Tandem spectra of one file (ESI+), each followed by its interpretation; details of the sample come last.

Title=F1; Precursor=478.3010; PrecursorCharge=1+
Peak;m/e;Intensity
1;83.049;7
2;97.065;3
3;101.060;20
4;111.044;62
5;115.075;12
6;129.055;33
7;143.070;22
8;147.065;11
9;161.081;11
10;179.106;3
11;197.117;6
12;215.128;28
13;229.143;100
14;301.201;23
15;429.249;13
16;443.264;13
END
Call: Assigned ions: 229.143 C12H21O4+, 111.044 C6H7O2+. Likely formula C23H40O9 ([M+NH4]+, ion C23H44NO9+). tR 323 s.

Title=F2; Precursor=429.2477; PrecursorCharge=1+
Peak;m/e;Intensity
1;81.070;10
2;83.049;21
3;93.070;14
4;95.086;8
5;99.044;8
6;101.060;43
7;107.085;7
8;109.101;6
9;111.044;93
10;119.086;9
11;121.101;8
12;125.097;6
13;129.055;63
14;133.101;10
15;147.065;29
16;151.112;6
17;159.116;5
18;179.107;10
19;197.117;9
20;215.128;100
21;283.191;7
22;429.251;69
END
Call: Ion formula C22H37O8+; adduct and structure open. tR 325 s.

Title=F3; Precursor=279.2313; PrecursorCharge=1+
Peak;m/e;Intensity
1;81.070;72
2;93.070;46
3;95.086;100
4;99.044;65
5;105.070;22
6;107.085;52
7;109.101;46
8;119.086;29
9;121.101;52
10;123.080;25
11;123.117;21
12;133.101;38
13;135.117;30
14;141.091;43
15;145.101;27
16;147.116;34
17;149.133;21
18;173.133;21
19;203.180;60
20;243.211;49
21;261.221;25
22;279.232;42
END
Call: Fragments: 95.086 C7H11+, 81.070 C6H9+. Ion formula C18H31O2+; adduct and structure open. tR 329 s.

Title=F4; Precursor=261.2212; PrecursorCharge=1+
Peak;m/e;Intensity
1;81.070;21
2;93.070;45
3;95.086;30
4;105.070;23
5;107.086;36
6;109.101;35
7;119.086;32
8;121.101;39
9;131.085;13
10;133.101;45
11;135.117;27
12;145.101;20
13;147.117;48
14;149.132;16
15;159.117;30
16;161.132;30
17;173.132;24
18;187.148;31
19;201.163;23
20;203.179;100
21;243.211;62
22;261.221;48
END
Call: Ion formula C18H29O+; adduct and structure open. May be an in-source fragment. tR 330 s.

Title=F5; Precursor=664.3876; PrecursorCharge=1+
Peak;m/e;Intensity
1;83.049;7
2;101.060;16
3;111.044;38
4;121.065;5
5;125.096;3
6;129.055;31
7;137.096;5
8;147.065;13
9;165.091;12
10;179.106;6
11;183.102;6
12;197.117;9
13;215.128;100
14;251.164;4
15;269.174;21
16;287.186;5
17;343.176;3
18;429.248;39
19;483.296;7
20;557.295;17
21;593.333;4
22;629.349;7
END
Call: Fragments: 429.248 C22H37O8+, 215.128 C11H19O4+, 111.044 C6H7O2+. Likely formula C32H54O13 ([M+NH4]+, ion C32H58NO13+). tR 330 s.

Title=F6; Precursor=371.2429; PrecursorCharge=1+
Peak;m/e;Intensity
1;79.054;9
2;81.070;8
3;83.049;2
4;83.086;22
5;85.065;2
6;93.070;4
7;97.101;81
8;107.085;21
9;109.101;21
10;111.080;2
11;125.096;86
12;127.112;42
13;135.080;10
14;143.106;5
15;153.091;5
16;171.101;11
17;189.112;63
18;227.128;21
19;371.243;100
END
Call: Fragment formulas: 189.112 C9H17O4+, 127.112 C8H15O+, 125.096 C8H13O+, 97.101 C7H13+. Likely formula C20H34O6 ([M+H]+, ion C20H35O6+). tR 331 s.

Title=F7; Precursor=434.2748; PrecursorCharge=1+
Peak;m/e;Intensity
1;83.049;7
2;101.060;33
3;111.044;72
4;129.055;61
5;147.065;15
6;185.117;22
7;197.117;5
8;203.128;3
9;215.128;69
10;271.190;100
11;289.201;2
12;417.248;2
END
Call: Likely formula C21H36O8 ([M+NH4]+, ion C21H40NO8+). tR 335 s.

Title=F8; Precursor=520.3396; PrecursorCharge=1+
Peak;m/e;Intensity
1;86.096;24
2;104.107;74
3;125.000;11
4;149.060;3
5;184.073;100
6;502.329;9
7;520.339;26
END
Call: Fragments are those of a lysophosphatidylcholine. Mass fits LPC 18:2, C26H50NO7P, as [M+H]+. The chain is known only by its carbons and double bonds. tR 335 s.

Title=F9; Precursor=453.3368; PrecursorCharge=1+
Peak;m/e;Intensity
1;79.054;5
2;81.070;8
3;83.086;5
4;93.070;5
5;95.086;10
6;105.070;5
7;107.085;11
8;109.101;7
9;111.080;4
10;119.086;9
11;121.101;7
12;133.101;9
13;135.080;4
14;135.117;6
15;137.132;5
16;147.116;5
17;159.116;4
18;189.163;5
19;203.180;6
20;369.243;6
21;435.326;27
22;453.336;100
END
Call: Ion formula C30H45O3+; adduct and structure open. tR 337 s.

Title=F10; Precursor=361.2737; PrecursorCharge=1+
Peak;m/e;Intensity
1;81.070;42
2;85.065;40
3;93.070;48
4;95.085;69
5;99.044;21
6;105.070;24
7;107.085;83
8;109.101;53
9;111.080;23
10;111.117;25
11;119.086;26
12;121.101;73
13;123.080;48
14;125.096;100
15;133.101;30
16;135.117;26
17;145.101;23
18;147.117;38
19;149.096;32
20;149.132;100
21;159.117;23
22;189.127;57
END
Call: Ion formula C23H37O3+; adduct and structure open. tR 337 s.

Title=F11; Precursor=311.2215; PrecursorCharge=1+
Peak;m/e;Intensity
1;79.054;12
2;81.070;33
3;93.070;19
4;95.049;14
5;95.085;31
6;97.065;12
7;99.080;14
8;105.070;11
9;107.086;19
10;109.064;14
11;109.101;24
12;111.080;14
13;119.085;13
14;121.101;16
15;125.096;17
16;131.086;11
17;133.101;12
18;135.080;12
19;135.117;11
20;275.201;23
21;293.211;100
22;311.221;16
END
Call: Fragment formulas: 293.211 C18H29O3+, 109.101 C8H13+, 95.085 C7H11+, 81.070 C6H9+. Ion formula C18H31O4+; adduct and structure open. Class: Fatty Acyls. tR 338 s.

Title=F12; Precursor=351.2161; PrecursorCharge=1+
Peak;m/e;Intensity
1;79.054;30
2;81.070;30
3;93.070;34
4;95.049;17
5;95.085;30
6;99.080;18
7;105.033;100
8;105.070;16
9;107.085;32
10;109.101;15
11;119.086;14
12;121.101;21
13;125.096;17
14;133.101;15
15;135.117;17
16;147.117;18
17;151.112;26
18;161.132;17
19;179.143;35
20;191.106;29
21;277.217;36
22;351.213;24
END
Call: Ion formula C20H31O5+; adduct and structure open. tR 339 s.

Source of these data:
Source given for the study: Homo sapiens
MS platform: Q Exactive
Preparation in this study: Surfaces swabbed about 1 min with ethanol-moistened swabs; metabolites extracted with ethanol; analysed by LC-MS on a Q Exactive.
Extract: ethanol
Setting: house
Material: surface swab
Data set: Homechem LCMS data
MassIVE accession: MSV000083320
